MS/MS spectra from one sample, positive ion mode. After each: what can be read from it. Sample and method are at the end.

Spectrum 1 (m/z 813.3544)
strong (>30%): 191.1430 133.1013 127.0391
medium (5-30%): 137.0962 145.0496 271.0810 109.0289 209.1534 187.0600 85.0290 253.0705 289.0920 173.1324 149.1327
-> Ion formula C39H57O18+; adduct and structure open. This ion alone may not settle the call. tR 5.0 min.
Peak assignments: 85.0290: C4H5O2+ | 109.0289: C6H5O2+ | 127.0391: C6H7O3+ | 133.1013: C10H13+ | 137.0962: C9H13O+ | 145.0496: C6H9O4+ | 149.1327: C11H17+ | 173.1324: C13H17+ | 187.0600: C8H11O5+ | 191.1430: C13H19O+ | 209.1534: C13H21O2+ | 253.0705: C12H13O6+ | 271.0810: C12H15O7+ | 289.0920: C12H17O8+

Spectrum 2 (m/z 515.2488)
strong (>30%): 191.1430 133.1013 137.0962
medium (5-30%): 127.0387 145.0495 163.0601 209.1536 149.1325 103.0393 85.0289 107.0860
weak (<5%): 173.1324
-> Ion formula C25H39O11+; adduct and structure open. tR 5.1 min.
Peak assignments: 85.0289: C4H5O2+ | 103.0393: C4H7O3+ | 107.0860: C8H11+ | 127.0387: C6H7O3+ | 133.1013: C10H13+ | 137.0962: C9H13O+ | 145.0495: C6H9O4+ | 149.1325: C11H17+ | 163.0601: C6H11O5+ | 173.1324: C13H17+ | 191.1430: C13H19O+ | 209.1536: C13H21O2+

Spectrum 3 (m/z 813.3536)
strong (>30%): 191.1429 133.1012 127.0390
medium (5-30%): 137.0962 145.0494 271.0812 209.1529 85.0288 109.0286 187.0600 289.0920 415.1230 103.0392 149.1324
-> Ion formula C39H57O18+; adduct and structure open. This ion alone may not settle the call. tR 5.1 min.
Peak assignments: 85.0288: C4H5O2+ | 103.0392: C4H7O3+ | 109.0286: C6H5O2+ | 127.0390: C6H7O3+ | 133.1012: C10H13+ | 137.0962: C9H13O+ | 145.0494: C6H9O4+ | 149.1324: C11H17+ | 187.0600: C8H11O5+ | 191.1429: C13H19O+ | 209.1529: C13H21O2+ | 271.0812: C12H15O7+ | 289.0920: C12H17O8+ | 415.1230: C18H23O11+

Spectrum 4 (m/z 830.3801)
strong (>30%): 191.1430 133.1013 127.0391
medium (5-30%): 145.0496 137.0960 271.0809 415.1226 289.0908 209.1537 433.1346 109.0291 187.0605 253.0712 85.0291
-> Likely formula C39H56O18 ([M+NH4]+, ion C39H60NO18+). tR 5.1 min.
Peak assignments: 85.0291: C4H5O2+ | 109.0291: C6H5O2+ | 127.0391: C6H7O3+ | 133.1013: C10H13+ | 137.0960: C9H13O+ | 145.0496: C6H9O4+ | 187.0605: C8H11O5+ | 191.1430: C13H19O+ | 209.1537: C13H21O2+ | 253.0712: C12H13O6+ | 271.0809: C12H15O7+ | 289.0908: C12H17O8+ | 415.1226: C18H23O11+ | 433.1346: C18H25O12+

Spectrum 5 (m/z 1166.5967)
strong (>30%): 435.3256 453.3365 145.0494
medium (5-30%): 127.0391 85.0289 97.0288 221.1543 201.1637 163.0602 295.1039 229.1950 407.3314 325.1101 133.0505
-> Likely formula C55H88O25 ([M+NH4]+, ion C55H92NO25+). tR 5.1 min.
Peak assignments: 85.0289: C4H5O2+ | 97.0288: C5H5O2+ | 127.0391: C6H7O3+ | 133.0505: C5H9O4+ | 145.0494: C6H9O4+ | 163.0602: C6H11O5+ | 201.1637: C15H21+ | 221.1543: C14H21O2+ | 229.1950: C17H25+ | 295.1039: C11H19O9+ | 407.3314: C29H43O+ | 435.3256: C30H43O2+ | 453.3365: C30H45O3+

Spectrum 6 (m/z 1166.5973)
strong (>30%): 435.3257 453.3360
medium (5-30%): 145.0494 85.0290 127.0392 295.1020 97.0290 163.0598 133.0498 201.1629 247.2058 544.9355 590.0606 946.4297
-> Likely formula C55H88O25 ([M+NH4]+, ion C55H92NO25+). tR 5.1 min.
Peak assignments: 85.0290: C4H5O2+ | 97.0290: C5H5O2+ | 127.0392: C6H7O3+ | 133.0498: C5H9O4+ | 145.0494: C6H9O4+ | 163.0598: C6H11O5+ | 247.2058: C17H27O+ | 295.1020: C11H19O9+ | 435.3257: C30H43O2+ | 453.3360: C30H45O3+ | 946.4297: C44H68NO21+

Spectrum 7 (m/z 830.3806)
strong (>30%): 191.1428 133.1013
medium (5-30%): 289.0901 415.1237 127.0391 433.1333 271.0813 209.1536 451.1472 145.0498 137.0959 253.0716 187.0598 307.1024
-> Ion formula C39H60NO18+; adduct and structure open. tR 5.1 min.
Peak assignments: 127.0391: C6H7O3+ | 133.1013: C10H13+ | 137.0959: C9H13O+ | 145.0498: C6H9O4+ | 187.0598: C8H11O5+ | 191.1428: C13H19O+ | 209.1536: C13H21O2+ | 253.0716: C12H13O6+ | 271.0813: C12H15O7+ | 307.1024: C12H19O9+ | 415.1237: C18H23O11+ | 433.1333: C18H25O12+

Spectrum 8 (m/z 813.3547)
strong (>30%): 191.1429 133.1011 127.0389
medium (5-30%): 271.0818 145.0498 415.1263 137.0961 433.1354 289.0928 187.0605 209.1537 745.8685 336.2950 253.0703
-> Ion formula C39H57O18+; adduct and structure open. This ion alone may not settle the call. tR 5.1 min.
Peak assignments: 127.0389: C6H7O3+ | 133.1011: C10H13+ | 137.0961: C9H13O+ | 145.0498: C6H9O4+ | 187.0605: C8H11O5+ | 191.1429: C13H19O+ | 209.1537: C13H21O2+ | 253.0703: C12H13O6+ | 271.0818: C12H15O7+ | 289.0928: C12H17O8+ | 433.1354: C18H25O12+

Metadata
Species: Canistrum seidelianum
Mass spectrometer: Orbitrap Fusion
Study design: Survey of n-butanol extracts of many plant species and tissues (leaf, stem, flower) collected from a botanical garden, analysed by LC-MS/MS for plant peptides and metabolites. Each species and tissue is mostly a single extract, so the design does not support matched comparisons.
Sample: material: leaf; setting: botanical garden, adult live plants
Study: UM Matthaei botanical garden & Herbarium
Keywords: Plant peptides
